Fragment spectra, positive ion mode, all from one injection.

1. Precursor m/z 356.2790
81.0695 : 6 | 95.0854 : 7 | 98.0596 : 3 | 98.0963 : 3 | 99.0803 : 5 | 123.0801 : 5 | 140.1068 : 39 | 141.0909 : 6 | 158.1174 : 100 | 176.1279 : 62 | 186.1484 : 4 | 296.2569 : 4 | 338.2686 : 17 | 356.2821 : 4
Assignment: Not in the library, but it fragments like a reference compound (CC(C)CC1NC(=O)CCCCCCCC(C)OC(=O)CC1O) offset by +28.0313 = +C2H4. Ion C20H38NO4+, neutral C20H37NO4. The formula is firmer than the structure. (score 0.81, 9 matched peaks). RT 1052 s.
Annotated peaks: 123.0801: C8H11O+; 140.1068: C8H14NO+; 158.1174: C8H16NO2+; 176.1279: C8H18NO3+; 186.1484: C10H20NO2+; 338.2686: C20H36NO3+ (H2O lost); 356.2821: C20H38NO4+ (precursor)

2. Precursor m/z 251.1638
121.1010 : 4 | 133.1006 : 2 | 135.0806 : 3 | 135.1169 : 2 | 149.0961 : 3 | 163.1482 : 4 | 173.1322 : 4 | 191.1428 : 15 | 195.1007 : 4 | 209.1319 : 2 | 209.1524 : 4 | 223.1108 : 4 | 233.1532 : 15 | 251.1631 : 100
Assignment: C15H23O3+; most likely C15H22O3 as [M+H]+. No structure assigned. Confidence 0.93. RT 1055 s.
Annotated peaks: 121.1010: C9H13+; 133.1006: C10H13+; 135.0806: C9H11O+; 135.1169: C10H15+; 149.0961: C10H13O+; 163.1482: C12H19+ (C3H4O3 lost); 173.1322: C13H17+ (C2H6O3 lost); 191.1428: C13H19O+ (C2H4O2 lost); 195.1007: C11H15O3+ (C4H8 lost); 209.1524: C13H21O2+ (C2H2O lost); 233.1532: C15H21O2+ (H2O lost); 251.1631: C15H23O3+ (precursor)

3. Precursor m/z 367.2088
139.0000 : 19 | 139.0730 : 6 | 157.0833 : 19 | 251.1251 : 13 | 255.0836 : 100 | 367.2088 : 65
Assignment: C18H32NaO6+; most likely C18H32O6 as [M+Na]+. No structure assigned. Likely class: Fatty Acyls. Confidence 1.00. RT 1097 s.
Annotated peaks: 139.0000: C4H4NaO4+; 139.0730: C6H12NaO2+; 157.0833: C6H14NaO3+; 251.1251: C12H20NaO4+; 255.0836: C10H16NaO6+; 367.2088: C18H32NaO6+ (precursor)

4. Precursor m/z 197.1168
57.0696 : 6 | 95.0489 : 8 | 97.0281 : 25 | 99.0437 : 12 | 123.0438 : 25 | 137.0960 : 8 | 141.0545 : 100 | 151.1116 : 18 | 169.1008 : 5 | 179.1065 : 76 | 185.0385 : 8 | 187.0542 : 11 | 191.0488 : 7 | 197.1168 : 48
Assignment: Ion formula C11H17O3+; adduct and structure open. Confidence 1.00. RT 1023 s.
Annotated peaks: 57.0696: C4H9+; 95.0489: C6H7O+; 97.0281: C5H5O2+; 99.0437: C5H7O2+ (C6H10O lost); 123.0438: C7H7O2+ (C4H10O lost); 137.0960: C9H13O+ (C2H4O2 lost); 141.0545: C7H9O3+ (C4H8 lost); 151.1116: C10H15O+ (CH2O2 lost); 179.1065: C11H15O2+ (H2O lost); 197.1168: C11H17O3+ (precursor)

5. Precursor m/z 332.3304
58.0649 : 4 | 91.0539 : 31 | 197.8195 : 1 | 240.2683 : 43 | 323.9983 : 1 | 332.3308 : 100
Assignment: Benzyl-dimethyl-tetradecylammonium, CCCCCCCCCCCCCC[N+](C)(C)Cc1ccccc1 or a close isomer (C23H42N, [M]+). Likely class: Benzene and substituted derivatives. Confidence 0.95. RT 1049 s.
Annotated peaks: 58.0649: C3H8N+; 91.0539: C7H7+; 240.2683: C16H34N+ (C7H8 lost); 332.3308: C23H42N+ (precursor)
Possible structures for C23H42N [M]+ (probability): Benzyl-dimethyl-tetradecylammonium, CCCCCCCCCCCCCC[N+](C)(C)Cc1ccccc1 0.95; none of these 0.05

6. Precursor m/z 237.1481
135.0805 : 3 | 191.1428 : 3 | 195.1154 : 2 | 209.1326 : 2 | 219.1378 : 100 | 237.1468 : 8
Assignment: C14H21O3+; most likely C14H20O3 as [M+H]+. No structure assigned. Confidence 0.95. RT 1098 s.
Annotated peaks: 219.1378: C14H19O2+ (H2O lost); 237.1468: C14H21O3+ (precursor)
Possible structures for C14H20O3 [M+H]+ (probability): CCCC=CC=CC1=C(CO)C(=O)CC(O)C1 0.06; Xeromphalinone C, CC1(C)CC2CC3(O)CC(=O)C(CO)=C3C2C1 0.04; CCCCCc1oc(C=CC(=O)O)c(C)c1C (in silico) 0.04; CC(C)C1CCC(=O)C2=C1C(=O)C(C)(O)CC2 0.03; none of these 0.83

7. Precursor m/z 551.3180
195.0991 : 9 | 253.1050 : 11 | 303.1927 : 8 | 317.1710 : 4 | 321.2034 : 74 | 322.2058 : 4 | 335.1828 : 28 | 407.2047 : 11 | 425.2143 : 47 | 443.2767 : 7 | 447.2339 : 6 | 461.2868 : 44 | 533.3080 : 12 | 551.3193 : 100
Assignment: C28H48NaO9+; most likely C28H48O9 as [M+Na]+. No structure assigned. Confidence 0.99. RT 1091 s.
Annotated peaks: 195.0991: C9H16NaO3+; 253.1050: C11H18NaO5+; 303.1927: C17H28NaO3+; 317.1710: C17H26NaO4+; 321.2034: C17H30NaO4+; 335.1828: C17H28NaO5+; 425.2143: C20H34NaO8+; 443.2767: C25H40NaO5+; 447.2339: C23H36NaO7+; 461.2868: C25H42NaO6+ (C3H6O3 lost); 533.3080: C28H46NaO8+ (H2O lost); 551.3193: C28H48NaO9+ (precursor)

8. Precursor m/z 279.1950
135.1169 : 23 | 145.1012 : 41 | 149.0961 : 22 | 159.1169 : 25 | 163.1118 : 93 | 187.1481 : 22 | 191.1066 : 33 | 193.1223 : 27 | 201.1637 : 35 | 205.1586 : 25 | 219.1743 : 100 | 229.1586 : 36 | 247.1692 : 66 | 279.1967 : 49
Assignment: Ion formula C17H27O3+; adduct and structure open. Confidence 1.00. RT 1078 s.
Annotated peaks: 135.1169: C10H15+; 145.1012: C11H13+; 149.0961: C10H13O+; 159.1169: C12H15+; 163.1118: C11H15O+; 187.1481: C14H19+ (C3H8O3 lost); 191.1066: C12H15O2+ (C5H12O lost); 193.1223: C12H17O2+ (C5H10O lost); 201.1637: C15H21+ (C2H6O3 lost); 205.1586: C14H21O+ (C3H6O2 lost); 219.1743: C15H23O+ (C2H4O2 lost); 229.1586: C16H21O+ (CH6O2 lost); 247.1692: C16H23O2+ (CH4O lost); 279.1967: C17H27O3+ (precursor)

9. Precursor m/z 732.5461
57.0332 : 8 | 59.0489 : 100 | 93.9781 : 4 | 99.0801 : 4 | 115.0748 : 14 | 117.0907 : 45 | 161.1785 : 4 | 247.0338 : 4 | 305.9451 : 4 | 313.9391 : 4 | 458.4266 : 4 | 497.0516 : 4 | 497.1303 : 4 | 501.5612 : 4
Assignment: PPG (12), CC(O)COC(C)COC(C)COC(C)COC(C)COC(C)COC(C)COC(C)COC(C)COC(C)COC(C)COC(C)CO; C36H74O13, [M+NH4]+. No standard was run. Likely class: Organooxygen compounds. Confidence 0.92. RT 1059 s.
Annotated peaks: 57.0332: C3H5O+; 59.0489: C3H7O+; 99.0801: C6H11O+; 115.0748: C6H11O2+; 117.0907: C6H13O2+
Possible structures for C36H74O13 [M+NH4]+ (probability): PPG (12), CC(O)COC(C)COC(C)COC(C)COC(C)COC(C)COC(C)COC(C)COC(C)COC(C)COC(C)COC(C)CO 0.92; none of these 0.08

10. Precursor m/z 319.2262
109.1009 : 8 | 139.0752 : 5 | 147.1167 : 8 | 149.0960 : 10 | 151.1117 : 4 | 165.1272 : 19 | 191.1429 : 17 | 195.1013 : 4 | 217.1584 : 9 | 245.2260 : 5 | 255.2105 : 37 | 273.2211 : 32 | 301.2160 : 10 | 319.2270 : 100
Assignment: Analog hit: 7-hydroxy-1,4a-dimethyl-9-oxo-7-propan-2-yl-2,3,4,4b,5,6,10,10a-octahydrophenanthrene-1-carboxylic acid | CC(C)C1(O)C=C2C(=O)CC3C(C)(C(=O)O)CCCC3(C)C2CC1 | [M+H-H2O]+ | delta +2.0157 | +H2. Ion formula C20H31O3+. Probably two more hydrogens (a reduced form); the site is not known. The scaffold is a hypothesis. RT 1114 s.
Annotated peaks: 109.1009: C8H13+; 139.0752: C8H11O2+; 147.1167: C11H15+; 149.0960: C10H13O+; 151.1117: C10H15O+; 165.1272: C11H17O+; 191.1429: C13H19O+; 217.1584: C15H21O+; 245.2260: C18H29+ (C2H2O3 lost); 255.2105: C19H27+ (CH2O2 + H2O lost); 273.2211: C19H29O+ (CH2O2 lost); 301.2160: C20H29O2+ (H2O lost); 319.2270: C20H31O3+ (precursor)

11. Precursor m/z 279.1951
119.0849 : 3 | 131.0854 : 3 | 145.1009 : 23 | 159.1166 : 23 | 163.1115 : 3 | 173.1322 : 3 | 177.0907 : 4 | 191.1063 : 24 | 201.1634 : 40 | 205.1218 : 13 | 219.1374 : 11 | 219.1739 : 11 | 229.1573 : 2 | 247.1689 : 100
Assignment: Ion formula C17H27O3+; adduct and structure open. Confidence 1.00. RT 1109 s.
Annotated peaks: 145.1009: C11H13+; 159.1166: C12H15+; 191.1063: C12H15O2+ (C5H12O lost); 201.1634: C15H21+ (C2H6O3 lost); 205.1218: C13H17O2+ (C4H10O lost); 219.1374: C14H19O2+ (C3H8O lost); 219.1739: C15H23O+ (C2H4O2 lost); 247.1689: C16H23O2+ (CH4O lost)

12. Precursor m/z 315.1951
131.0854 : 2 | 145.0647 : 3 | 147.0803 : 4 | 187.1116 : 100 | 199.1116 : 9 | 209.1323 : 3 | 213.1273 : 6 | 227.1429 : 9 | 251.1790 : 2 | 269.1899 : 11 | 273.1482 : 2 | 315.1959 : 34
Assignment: Level 2: 1,4a-dimethyl-9-oxo-7-propan-2-yl-3,4,10,10a-tetrahydro-2H-phenanthrene-1-carboxylic acid | C20H26O3 | [M+H]+ | CC(C)c1ccc2c(c1)C(=O)CC1C(C)(C(=O)O)CCCC21C. Class: Prenol lipids. RT 1080 s.
Annotated peaks: 131.0854: C10H11+; 145.0647: C10H9O+; 147.0803: C10H11O+; 187.1116: C13H15O+; 199.1116: C14H15O+; 209.1323: C16H17+; 213.1273: C15H17O+; 227.1429: C16H19O+ (C4H8O2 lost); 251.1790: C19H23+ (CH2O2 + H2O lost); 269.1899: C19H25O+ (CH2O2 lost); 273.1482: C17H21O3+ (C3H6 lost); 315.1959: C20H27O3+ (precursor)

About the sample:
Source given for the study: environmental samples
MS platform: Q Exactive
Study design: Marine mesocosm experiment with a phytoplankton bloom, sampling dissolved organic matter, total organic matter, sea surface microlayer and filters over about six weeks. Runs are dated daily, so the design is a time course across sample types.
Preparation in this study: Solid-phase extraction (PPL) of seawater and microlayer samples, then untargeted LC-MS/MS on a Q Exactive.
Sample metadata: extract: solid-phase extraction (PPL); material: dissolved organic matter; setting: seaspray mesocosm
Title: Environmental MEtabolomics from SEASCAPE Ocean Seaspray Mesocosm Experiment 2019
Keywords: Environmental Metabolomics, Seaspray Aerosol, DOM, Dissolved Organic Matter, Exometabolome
